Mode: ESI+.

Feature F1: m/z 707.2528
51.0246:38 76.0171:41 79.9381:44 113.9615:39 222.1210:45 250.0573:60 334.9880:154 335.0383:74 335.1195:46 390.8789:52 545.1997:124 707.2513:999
Ion formula C32H44NaO16+; adduct and structure open. Confidence 0.93. RT 3.6 min.
Chance of each structure for C32H44O16 [M+Na]+: 8% Clemastanin B, COc1cc(CC2COC(c3ccc(OC4OC(CO)C(O)C(O)C4O)c(OC)c3)C2CO)ccc1OC1OC(CO)C(O)C(O)C1O; 4% COc1cc(CC2COC(c3ccc(OC4OC(COC5OC(CO)C(O)C(O)C5O)C(O)C(O)C4O)c(OC)c3)C2CO)ccc1O; 88% not listed
Peak assignments: m/z 707.2513 C32H44NaO16+ precursor; m/z 545.1997 C26H34NaO11+; m/z 335.1195 C10H23O12+; m/z 335.0383 C13H12NaO9+; m/z 334.9880 C10H7O13+

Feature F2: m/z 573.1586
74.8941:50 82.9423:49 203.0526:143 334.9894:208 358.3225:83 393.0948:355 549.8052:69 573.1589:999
Likely formula C26H30O13 ([M+Na]+, ion C26H30NaO13+). Confidence 0.93. RT 3.7 min.
Peak assignments: m/z 573.1589 C26H30NaO13+ precursor; m/z 393.0948 C20H18NaO7+; m/z 334.9894 C10H7O13+; m/z 203.0526 C6H12NaO6+

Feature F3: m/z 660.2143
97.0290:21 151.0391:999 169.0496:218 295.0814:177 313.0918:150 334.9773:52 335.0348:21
Likely formula C28H34O17 ([M+NH4]+, ion C28H38NO17+). Likely class: Tannins. Confidence 0.99. RT 3.8 min.
Chance of each structure for C28H34O17 [M+NH4]+: 24% Brartemicin, Cc1cc(O)cc(O)c1C(=O)OCC1OC(OC2OC(COC(=O)c3c(C)cc(O)cc3O)C(O)C(O)C2O)C(O)C(O)C1O; 9% COc1cc(C(=O)OCC2OC(OC3OC(COC(=O)c4ccc(O)c(OC)c4)C(O)C(O)C3O)C(O)C(O)C2O)ccc1O (in silico); 5% COc1ccc(C(=O)OCC2OC(OC3OC(COC(=O)c4ccc(OC)cc4O)C(O)C(O)C3O)C(O)C(O)C2O)c(O)c1; 62% not listed
Peak assignments: m/z 313.0918 C14H17O8+; m/z 295.0814 C14H15O7+; m/z 169.0496 C8H9O4+; m/z 151.0391 C8H7O3+

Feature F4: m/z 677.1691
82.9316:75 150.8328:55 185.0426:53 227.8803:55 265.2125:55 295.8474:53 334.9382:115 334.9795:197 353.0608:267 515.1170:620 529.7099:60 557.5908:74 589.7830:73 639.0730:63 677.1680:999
Ion formula C29H34NaO17+; adduct and structure open. Confidence 0.99. RT 3.9 min.
Peak assignments: m/z 677.1680 C29H34NaO17+ precursor; m/z 515.1170 C23H24NaO12+; m/z 334.9382 C5H3O17+; m/z 185.0426 C6H10NaO5+

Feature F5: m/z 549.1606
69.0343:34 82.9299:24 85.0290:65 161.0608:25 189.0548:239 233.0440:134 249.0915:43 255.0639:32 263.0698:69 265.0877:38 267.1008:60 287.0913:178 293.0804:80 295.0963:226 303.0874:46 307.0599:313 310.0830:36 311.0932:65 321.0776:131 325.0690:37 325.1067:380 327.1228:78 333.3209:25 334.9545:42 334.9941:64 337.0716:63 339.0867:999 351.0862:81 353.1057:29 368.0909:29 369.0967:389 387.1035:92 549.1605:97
Likely formula C26H28O13 ([M+H]+, ion C26H29O13+). Confidence 0.73. RT 3.9 min.
Peak assignments: m/z 549.1605 C26H29O13+ precursor; m/z 369.0967 C20H17O7+; m/z 351.0862 C20H15O6+; m/z 339.0867 C19H15O6+; m/z 337.0716 C19H13O6+; m/z 327.1228 C19H19O5+; m/z 325.1067 C19H17O5+; m/z 321.0776 C19H13O5+; m/z 311.0932 C18H15O5+; m/z 307.0599 C18H11O5+; m/z 303.0874 C16H15O6+; m/z 295.0963 C18H15O4+; m/z 293.0804 C18H13O4+; m/z 287.0913 C16H15O5+; m/z 267.1008 C17H15O3+; m/z 263.0698 C17H11O3+; m/z 249.0915 C17H13O2+; m/z 233.0440 C12H9O5+; m/z 189.0548 C11H9O3+; m/z 85.0290 C4H5O2+

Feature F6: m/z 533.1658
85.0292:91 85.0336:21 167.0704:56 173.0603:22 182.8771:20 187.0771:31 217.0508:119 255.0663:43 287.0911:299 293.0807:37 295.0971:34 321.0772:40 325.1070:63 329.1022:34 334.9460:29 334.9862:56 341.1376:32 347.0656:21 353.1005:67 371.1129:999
Likely formula C26H28O12 ([M+H]+, ion C26H29O12+). Confidence 0.73. RT 3.9 min.
Peak assignments: m/z 371.1129 C20H19O7+; m/z 353.1005 C20H17O6+; m/z 325.1070 C19H17O5+; m/z 321.0772 C19H13O5+; m/z 287.0911 C16H15O5+; m/z 255.0663 C15H11O4+; m/z 217.0508 C12H9O4+; m/z 167.0704 C9H11O3+; m/z 85.0292 C4H5O2+

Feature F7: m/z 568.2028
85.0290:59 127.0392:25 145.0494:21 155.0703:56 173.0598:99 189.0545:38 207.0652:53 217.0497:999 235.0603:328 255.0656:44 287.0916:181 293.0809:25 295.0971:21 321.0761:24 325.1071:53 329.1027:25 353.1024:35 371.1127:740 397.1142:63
Likely formula C26H30O13 ([M+NH4]+, ion C26H34NO13+). Confidence 0.99. RT 4.0 min.
Peak assignments: m/z 397.1142 C18H21O10+; m/z 371.1127 C20H19O7+; m/z 325.1071 C19H17O5+; m/z 287.0916 C16H15O5+; m/z 255.0656 C15H11O4+; m/z 235.0603 C12H11O5+; m/z 217.0497 C12H9O4+; m/z 207.0652 C11H11O4+; m/z 173.0598 C11H9O2+; m/z 155.0703 C8H11O3+; m/z 85.0290 C4H5O2+

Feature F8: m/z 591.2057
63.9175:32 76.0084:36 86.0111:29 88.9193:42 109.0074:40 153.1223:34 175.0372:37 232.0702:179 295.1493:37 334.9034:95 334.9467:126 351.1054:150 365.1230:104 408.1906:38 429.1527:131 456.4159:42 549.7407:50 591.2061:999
Ion formula C27H36NaO13+; adduct and structure open. Confidence 0.94. RT 4.1 min.
Peak assignments: m/z 591.2061 C27H36NaO13+ precursor; m/z 429.1527 C21H26NaO8+; m/z 408.1906 C23H29NaO5+•; m/z 351.1054 C15H20NaO8+; m/z 295.1493 C23H19+; m/z 232.0702 C11H13NaO4+•; m/z 175.0372 C8H8NaO3+

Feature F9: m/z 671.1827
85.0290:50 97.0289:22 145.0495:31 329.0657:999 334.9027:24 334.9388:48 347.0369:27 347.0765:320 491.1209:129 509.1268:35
Likely formula C29H34O18 ([M+H]+, ion C29H35O18+). Confidence 0.97. RT 4.2 min.
Peak assignments: m/z 491.1209 C23H23O12+; m/z 347.0765 C17H15O8+; m/z 329.0657 C17H13O7+; m/z 85.0290 C4H5O2+

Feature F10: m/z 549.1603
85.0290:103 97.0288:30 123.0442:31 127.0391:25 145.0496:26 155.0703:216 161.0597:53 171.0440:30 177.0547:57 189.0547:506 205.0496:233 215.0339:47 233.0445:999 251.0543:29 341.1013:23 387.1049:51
Likely formula C26H28O13 ([M+H]+, ion C26H29O13+). Confidence 0.91. RT 4.3 min.
Peak assignments: m/z 233.0445 C12H9O5+; m/z 215.0339 C12H7O4+; m/z 205.0496 C11H9O4+; m/z 189.0547 C11H9O3+; m/z 177.0547 C10H9O3+; m/z 161.0597 C10H9O2+; m/z 155.0703 C8H11O3+; m/z 85.0290 C4H5O2+

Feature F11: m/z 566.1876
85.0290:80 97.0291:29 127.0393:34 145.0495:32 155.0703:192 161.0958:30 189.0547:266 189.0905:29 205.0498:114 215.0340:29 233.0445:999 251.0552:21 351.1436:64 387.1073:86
Likely formula C26H28O13 ([M+NH4]+, ion C26H32NO13+). Confidence 0.97. RT 4.3 min.
Peak assignments: m/z 387.1073 C20H19O8+; m/z 351.1436 C18H23O7+; m/z 233.0445 C12H9O5+; m/z 205.0498 C11H9O4+; m/z 189.0547 C11H9O3+; m/z 155.0703 C8H11O3+; m/z 85.0290 C4H5O2+

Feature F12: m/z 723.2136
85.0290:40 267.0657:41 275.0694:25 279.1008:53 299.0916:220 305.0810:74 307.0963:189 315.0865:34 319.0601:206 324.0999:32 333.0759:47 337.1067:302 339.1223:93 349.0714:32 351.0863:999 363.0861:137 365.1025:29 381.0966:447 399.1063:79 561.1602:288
Likely formula C33H38O18 ([M+H]+, ion C33H39O18+). Confidence 0.86. RT 4.4 min.
Peak assignments: m/z 561.1602 C27H29O13+; m/z 399.1063 C21H19O8+; m/z 381.0966 C21H17O7+; m/z 363.0861 C21H15O6+; m/z 351.0863 C20H15O6+; m/z 339.1223 C20H19O5+; m/z 337.1067 C20H17O5+; m/z 333.0759 C20H13O5+; m/z 319.0601 C19H11O5+; m/z 307.0963 C19H15O4+; m/z 305.0810 C19H13O4+; m/z 299.0916 C17H15O5+; m/z 279.1008 C18H15O3+; m/z 267.0657 C16H11O4+; m/z 85.0290 C4H5O2+

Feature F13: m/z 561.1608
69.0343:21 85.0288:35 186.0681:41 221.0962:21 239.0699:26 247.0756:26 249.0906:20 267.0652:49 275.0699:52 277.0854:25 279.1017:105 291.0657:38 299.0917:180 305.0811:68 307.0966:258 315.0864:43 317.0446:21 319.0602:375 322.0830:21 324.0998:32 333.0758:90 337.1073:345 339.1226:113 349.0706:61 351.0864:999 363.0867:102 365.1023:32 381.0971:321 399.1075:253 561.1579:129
Ion formula C27H29O13+; adduct and structure open. Confidence 0.97. May be an in-source fragment of F12. RT 4.4 min.
Peak assignments: m/z 561.1579 C27H29O13+ precursor; m/z 399.1075 C21H19O8+; m/z 381.0971 C21H17O7+; m/z 363.0867 C21H15O6+; m/z 351.0864 C20H15O6+; m/z 349.0706 C20H13O6+; m/z 339.1226 C20H19O5+; m/z 337.1073 C20H17O5+; m/z 333.0758 C20H13O5+; m/z 319.0602 C19H11O5+; m/z 315.0864 C17H15O6+; m/z 307.0966 C19H15O4+; m/z 305.0811 C19H13O4+; m/z 299.0917 C17H15O5+; m/z 279.1017 C18H15O3+; m/z 275.0699 C18H11O3+; m/z 267.0652 C16H11O4+

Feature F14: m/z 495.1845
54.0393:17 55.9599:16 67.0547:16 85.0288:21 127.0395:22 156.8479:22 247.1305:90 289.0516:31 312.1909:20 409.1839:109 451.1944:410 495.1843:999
Likely formula C22H32O11 ([M+Na]+, ion C22H32NaO11+). Confidence 0.94. RT 4.4 min.
Peak assignments: m/z 495.1843 C22H32NaO11+ precursor; m/z 451.1944 C21H32NaO9+; m/z 409.1839 C19H30NaO8+; m/z 247.1305 C13H20NaO3+; m/z 127.0395 C6H7O3+; m/z 85.0288 C4H5O2+

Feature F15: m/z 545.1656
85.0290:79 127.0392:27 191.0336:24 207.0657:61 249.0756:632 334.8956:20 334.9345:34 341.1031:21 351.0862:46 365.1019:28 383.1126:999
Ion formula C27H29O12+; adduct and structure open. Confidence 0.97. RT 4.4 min.
Peak assignments: m/z 383.1126 C21H19O7+; m/z 351.0862 C20H15O6+; m/z 249.0756 C13H13O5+; m/z 207.0657 C11H11O4+; m/z 85.0290 C4H5O2+

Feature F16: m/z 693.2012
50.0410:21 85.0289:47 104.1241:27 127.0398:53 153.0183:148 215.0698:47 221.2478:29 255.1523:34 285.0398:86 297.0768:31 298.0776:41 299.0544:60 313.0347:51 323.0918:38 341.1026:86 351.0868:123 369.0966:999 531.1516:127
Best ion formula, uncertain: C32H37O17+. Confidence 0.64. RT 4.5 min.
Peak assignments: m/z 531.1516 C26H27O12+; m/z 369.0966 C20H17O7+; m/z 351.0868 C20H15O6+; m/z 341.1026 C19H17O6+; m/z 313.0347 C16H9O7+; m/z 299.0544 C16H11O6+; m/z 285.0398 C15H9O6+; m/z 215.0698 C13H11O3+; m/z 153.0183 C7H5O4+; m/z 127.0398 C6H7O3+; m/z 85.0289 C4H5O2+

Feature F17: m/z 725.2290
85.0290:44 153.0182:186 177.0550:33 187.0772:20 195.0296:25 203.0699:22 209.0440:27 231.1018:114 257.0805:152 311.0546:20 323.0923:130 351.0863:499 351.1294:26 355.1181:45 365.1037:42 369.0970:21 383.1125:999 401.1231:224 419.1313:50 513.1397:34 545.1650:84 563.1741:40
Likely formula C33H40O18 ([M+H]+, ion C33H41O18+). Confidence 0.74. RT 4.5 min.
Peak assignments: m/z 563.1741 C27H31O13+; m/z 545.1650 C27H29O12+; m/z 401.1231 C21H21O8+; m/z 383.1125 C21H19O7+; m/z 365.1037 C21H17O6+; m/z 355.1181 C20H19O6+; m/z 351.0863 C20H15O6+; m/z 323.0923 C19H15O5+; m/z 257.0805 C15H13O4+; m/z 231.1018 C14H15O3+; m/z 153.0182 C7H5O4+; m/z 85.0290 C4H5O2+

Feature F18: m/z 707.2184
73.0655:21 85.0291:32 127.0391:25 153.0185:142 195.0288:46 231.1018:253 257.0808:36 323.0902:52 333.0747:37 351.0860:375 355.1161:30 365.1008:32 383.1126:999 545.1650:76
Level 3: related to the [M+H-H2O]+ ion of Sibiricose A6, COc1cc(C=CC(=O)OC2C(O)C(CO)OC2(CO)OC2OC(CO)C(O)C(O)C2O)cc(OC)c1O, with +C10H8O3 (+176.0473 Da). Ion formula C33H39O17+. The formula is firmer than the structure. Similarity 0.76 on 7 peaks. RT 4.6 min.
Peak assignments: m/z 545.1650 C27H29O12+; m/z 383.1126 C21H19O7+; m/z 351.0860 C20H15O6+; m/z 323.0902 C19H15O5+; m/z 257.0808 C15H13O4+; m/z 127.0391 C6H7O3+; m/z 85.0291 C4H5O2+

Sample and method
Sample origin: Podophyllum peltatum
Mass spectrometer: Orbitrap Fusion
Sample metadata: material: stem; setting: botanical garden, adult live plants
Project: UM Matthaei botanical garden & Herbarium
